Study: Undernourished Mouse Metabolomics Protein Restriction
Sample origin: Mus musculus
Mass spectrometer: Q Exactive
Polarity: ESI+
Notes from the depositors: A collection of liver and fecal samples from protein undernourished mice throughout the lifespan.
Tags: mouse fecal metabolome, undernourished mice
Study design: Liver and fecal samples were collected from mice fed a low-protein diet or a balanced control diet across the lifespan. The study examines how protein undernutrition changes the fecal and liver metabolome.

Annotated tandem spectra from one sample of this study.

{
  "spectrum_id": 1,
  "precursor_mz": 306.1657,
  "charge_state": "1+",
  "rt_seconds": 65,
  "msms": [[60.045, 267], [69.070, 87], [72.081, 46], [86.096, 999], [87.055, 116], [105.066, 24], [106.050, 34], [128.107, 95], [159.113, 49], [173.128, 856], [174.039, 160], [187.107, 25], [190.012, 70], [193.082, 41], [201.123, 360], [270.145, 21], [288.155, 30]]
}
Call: Ion C12H24N3O6+, likely [M+H]+ of C12H23N3O6; structure open. Class: Polypeptides.
Chance of each structure for C12H23N3O6 [M+H]+: Leu-Ser-Ser, CC(C)CC(N)C(=O)NC(CO)C(=O)NC(CO)C(=O)O, p=39%; Ile-Ser-Ser, CCC(C)C(N)C(=O)NC(CO)C(=O)NC(CO)C(=O)O, p=8%; something else, p=53%
Peaks: 60.045 C2H6NO+; 69.070 C5H9+; 72.081 C4H10N+; 86.096 C5H12N+; 87.055 C3H7N2O+; 128.107 C7H14NO+; 159.113 C7H15N2O2+; 173.128 C8H17N2O2+; 174.039 C6H8NO5+; 193.082 C6H13N2O5+; 201.123 C9H17N2O3+

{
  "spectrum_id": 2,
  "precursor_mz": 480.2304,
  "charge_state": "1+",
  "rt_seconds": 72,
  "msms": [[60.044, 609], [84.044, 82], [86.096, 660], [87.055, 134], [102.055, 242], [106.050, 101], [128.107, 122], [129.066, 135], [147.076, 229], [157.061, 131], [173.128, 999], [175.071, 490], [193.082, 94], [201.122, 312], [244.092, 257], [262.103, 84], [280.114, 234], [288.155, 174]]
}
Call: Ion C18H34N5O10+, likely [M+H]+ of C18H33N5O10; structure open. Class: Polypeptides.
Chance of each structure for C18H33N5O10 [M+H]+: CC(C)CC(NC(=O)C(N)CO)C(=O)NC(CO)C(=O)NC(CO)C(=O)NC(CO)C(=O)O, p=19%; CCC(C)C(NC(=O)C(N)CO)C(=O)NC(CO)C(=O)NC(CO)C(=O)NC(CO)C(=O)O (in silico), p=4%; something else, p=77%
Peaks: 60.044 C2H6NO+; 84.044 C4H6NO+; 86.096 C5H12N+; 87.055 C3H7N2O+; 102.055 C4H8NO2+; 106.050 C3H8NO3+; 128.107 C7H14NO+; 129.066 C5H9N2O2+; 147.076 C5H11N2O3+; 157.061 C6H9N2O3+; 173.128 C8H17N2O2+; 175.071 C6H11N2O4+; 193.082 C6H13N2O5+; 201.122 C9H17N2O3+; 244.092 C9H14N3O5+; 262.103 C9H16N3O6+; 280.114 C9H18N3O7+; 288.155 C12H22N3O5+

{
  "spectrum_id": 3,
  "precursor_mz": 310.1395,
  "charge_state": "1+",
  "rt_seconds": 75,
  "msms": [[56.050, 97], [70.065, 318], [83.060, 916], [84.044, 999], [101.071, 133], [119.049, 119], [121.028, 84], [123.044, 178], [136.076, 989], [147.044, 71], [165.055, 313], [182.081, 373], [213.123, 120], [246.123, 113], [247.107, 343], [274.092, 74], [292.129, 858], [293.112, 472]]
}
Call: Ion formula C14H20N3O5+; adduct and structure open. Class: Carboxylic acids and derivatives.
Peaks: 56.050 C3H6N+; 70.065 C4H8N+; 83.060 C4H7N2+; 84.044 C4H6NO+; 101.071 C4H9N2O+; 119.049 C8H7O+; 121.028 C7H5O2+; 123.044 C7H7O2+; 136.076 C8H10NO+; 147.044 C9H7O2+; 165.055 C9H9O3+; 182.081 C9H12NO3+; 213.123 C10H17N2O3+ loss of C4H3NO2; 246.123 C13H16N3O2+ loss of CH2O2 + H2O; 247.107 C13H15N2O3+ loss of CH5NO2; 292.129 C14H18N3O4+ loss of H2O; 293.112 C14H17N2O5+ loss of NH3

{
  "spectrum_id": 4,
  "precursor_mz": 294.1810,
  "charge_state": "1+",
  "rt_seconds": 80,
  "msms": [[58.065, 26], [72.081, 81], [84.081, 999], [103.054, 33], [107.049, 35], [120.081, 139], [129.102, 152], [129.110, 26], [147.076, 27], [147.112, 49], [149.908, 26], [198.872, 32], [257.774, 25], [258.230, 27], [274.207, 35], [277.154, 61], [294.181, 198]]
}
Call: Ion formula C15H24N3O3+; adduct and structure open.
Peaks: 72.081 C4H10N+; 84.081 C5H10N+; 120.081 C8H10N+; 129.102 C6H13N2O+; 147.112 C6H15N2O2+; 277.154 C15H21N2O3+ loss of NH3; 294.181 C15H24N3O3+ (precursor)

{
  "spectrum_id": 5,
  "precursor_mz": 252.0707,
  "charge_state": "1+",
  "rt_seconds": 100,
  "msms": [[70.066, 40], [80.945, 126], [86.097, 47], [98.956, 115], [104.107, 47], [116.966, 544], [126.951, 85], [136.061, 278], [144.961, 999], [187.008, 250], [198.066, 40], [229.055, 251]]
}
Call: Unassigned.

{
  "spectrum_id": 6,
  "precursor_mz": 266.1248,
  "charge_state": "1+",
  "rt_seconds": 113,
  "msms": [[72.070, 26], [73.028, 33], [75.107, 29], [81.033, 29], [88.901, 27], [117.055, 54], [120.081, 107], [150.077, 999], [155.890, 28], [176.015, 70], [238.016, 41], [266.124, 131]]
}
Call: Ion C11H16N5O3+, likely [M+H]+ of C11H15N5O3; structure open.
Chance of each structure for C11H15N5O3 [M+H]+: N6-Methyl-deoxyadenosine, CNc1ncnc2c1ncn2C1CC(O)C(CO)O1, p=18%; something else, p=82%
Peaks: 117.055 C5H9O3+; 120.081 C8H10N+; 150.077 C6H8N5+; 266.124 C11H16N5O3+ (precursor)

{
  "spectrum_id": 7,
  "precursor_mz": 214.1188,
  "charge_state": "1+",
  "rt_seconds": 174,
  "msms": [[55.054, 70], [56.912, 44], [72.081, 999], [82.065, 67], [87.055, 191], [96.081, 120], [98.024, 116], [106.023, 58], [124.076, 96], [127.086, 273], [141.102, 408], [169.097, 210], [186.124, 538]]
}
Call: Ion formula C9H16N3O3+; adduct and structure open. Class: Carboxylic acids and derivatives.
Peaks: 55.054 C4H7+; 72.081 C4H10N+; 82.065 C5H8N+; 87.055 C3H7N2O+; 96.081 C6H10N+; 98.024 C4H4NO2+; 124.076 C7H10NO+ loss of C2H6N2O2; 127.086 C6H11N2O+ loss of C3H5NO2; 141.102 C7H13N2O+ loss of C2H3NO2; 169.097 C8H13N2O2+ loss of CH3NO; 186.124 C8H16N3O2+ loss of CO

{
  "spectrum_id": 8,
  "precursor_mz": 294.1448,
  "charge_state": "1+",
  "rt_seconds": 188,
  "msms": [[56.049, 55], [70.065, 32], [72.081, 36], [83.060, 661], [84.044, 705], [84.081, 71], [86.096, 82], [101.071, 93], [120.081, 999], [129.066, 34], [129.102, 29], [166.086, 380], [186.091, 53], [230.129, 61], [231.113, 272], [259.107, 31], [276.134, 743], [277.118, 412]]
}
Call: Ion formula C14H20N3O4+; adduct and structure open.
Peaks: 56.049 C3H6N+; 83.060 C4H7N2+; 84.044 C4H6NO+; 84.081 C5H10N+; 86.096 C5H12N+; 101.071 C4H9N2O+; 120.081 C8H10N+; 166.086 C9H12NO2+; 186.091 C12H12NO+; 230.129 C13H16N3O+ loss of CH2O2 + H2O; 231.113 C13H15N2O2+ loss of CH5NO2; 276.134 C14H18N3O3+ loss of H2O; 277.118 C14H17N2O4+ loss of NH3

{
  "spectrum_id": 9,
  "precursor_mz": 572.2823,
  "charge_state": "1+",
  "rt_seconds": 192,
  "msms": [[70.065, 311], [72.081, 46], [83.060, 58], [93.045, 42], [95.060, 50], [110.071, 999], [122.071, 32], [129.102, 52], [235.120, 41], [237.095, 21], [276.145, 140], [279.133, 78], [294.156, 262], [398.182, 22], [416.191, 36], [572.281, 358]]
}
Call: Ion C27H38N7O7+, likely [M+H]+ of C27H37N7O7; structure open. Class: Polypeptides.
Chance of each structure for C27H37N7O7 [M+H]+: CC(C)C(NC(=O)CN)C(=O)NC(Cc1cnc[nH]1)C(=O)N1CCCC1C(=O)NC(Cc1ccc(O)cc1)C(=O)O (in silico), p=22%; something else, p=78%
Peaks: 70.065 C4H8N+; 72.081 C4H10N+; 83.060 C4H7N2+; 93.045 C5H5N2+; 95.060 C5H7N2+; 110.071 C5H8N3+; 129.102 C6H13N2O+; 235.120 C11H15N4O2+; 276.145 C13H18N5O2+; 279.133 C14H19N2O4+; 294.156 C13H20N5O3+; 572.281 C27H38N7O7+ (precursor)

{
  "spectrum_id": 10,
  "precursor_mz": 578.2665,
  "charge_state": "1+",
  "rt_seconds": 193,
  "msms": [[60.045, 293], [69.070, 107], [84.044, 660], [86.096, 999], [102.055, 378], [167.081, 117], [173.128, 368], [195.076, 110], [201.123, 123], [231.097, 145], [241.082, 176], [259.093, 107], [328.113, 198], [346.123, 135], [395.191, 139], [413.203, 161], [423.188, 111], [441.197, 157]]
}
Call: Ion C23H40N5O12+, likely [M+H]+ of C23H39N5O12; structure open.
Chance of each structure for C23H39N5O12 [M+H]+: CCC(C)C(NC(=O)C(CO)NC(=O)C(CCC(=O)O)NC(=O)C(N)CCC(=O)O)C(=O)NC(C(=O)O)C(C)O (in silico), p=10%; something else, p=90%
Peaks: 60.045 C2H6NO+; 69.070 C5H9+; 84.044 C4H6NO+; 86.096 C5H12N+; 102.055 C4H8NO2+; 167.081 C8H11N2O2+; 173.128 C8H17N2O2+; 195.076 C9H11N2O3+; 201.123 C9H17N2O3+; 231.097 C9H15N2O5+; 241.082 C10H13N2O5+; 259.093 C10H15N2O6+; 328.113 C13H18N3O7+; 413.203 C18H29N4O7+; 423.188 C21H29NO8+•

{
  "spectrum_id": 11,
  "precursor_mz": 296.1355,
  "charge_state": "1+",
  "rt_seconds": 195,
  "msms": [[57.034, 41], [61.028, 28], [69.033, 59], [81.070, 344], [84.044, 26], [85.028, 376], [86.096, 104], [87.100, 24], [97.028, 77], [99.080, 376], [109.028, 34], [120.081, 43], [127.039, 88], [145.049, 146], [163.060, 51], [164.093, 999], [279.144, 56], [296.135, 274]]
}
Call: Ion C12H18N5O4+, likely [M+H]+ of C12H17N5O4; structure open.
Chance of each structure for C12H17N5O4 [M+H]+: N6,N6-Dimethyladenosine, CN(C)c1ncnc2c1ncn2C1OC(CO)C(O)C1O, p=33%; something else, p=67%
Peaks: 57.034 C3H5O+; 69.033 C4H5O+; 81.070 C6H9+; 85.028 C4H5O2+; 86.096 C5H12N+; 97.028 C5H5O2+; 99.080 C6H11O+; 120.081 C8H10N+; 127.039 C6H7O3+; 145.049 C6H9O4+; 164.093 C7H10N5+; 296.135 C12H18N5O4+ (precursor)

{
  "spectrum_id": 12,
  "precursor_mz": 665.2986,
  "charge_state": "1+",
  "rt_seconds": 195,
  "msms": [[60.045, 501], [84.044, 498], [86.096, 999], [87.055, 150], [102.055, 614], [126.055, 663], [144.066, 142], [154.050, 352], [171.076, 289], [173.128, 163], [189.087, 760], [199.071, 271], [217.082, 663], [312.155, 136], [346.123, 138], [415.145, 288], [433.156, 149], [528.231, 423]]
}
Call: Ion C26H45N6O14+, likely [M+H]+ of C26H44N6O14; structure open. Class: Polypeptides.
Peaks: 60.045 C2H6NO+; 84.044 C4H6NO+; 86.096 C5H12N+; 87.055 C3H7N2O+; 102.055 C4H8NO2+; 126.055 C6H8NO2+; 144.066 C6H10NO3+; 154.050 C7H8NO3+; 171.076 C7H11N2O3+; 173.128 C8H17N2O2+; 199.071 C8H11N2O4+; 217.082 C8H13N2O5+; 312.155 C14H22N3O5+
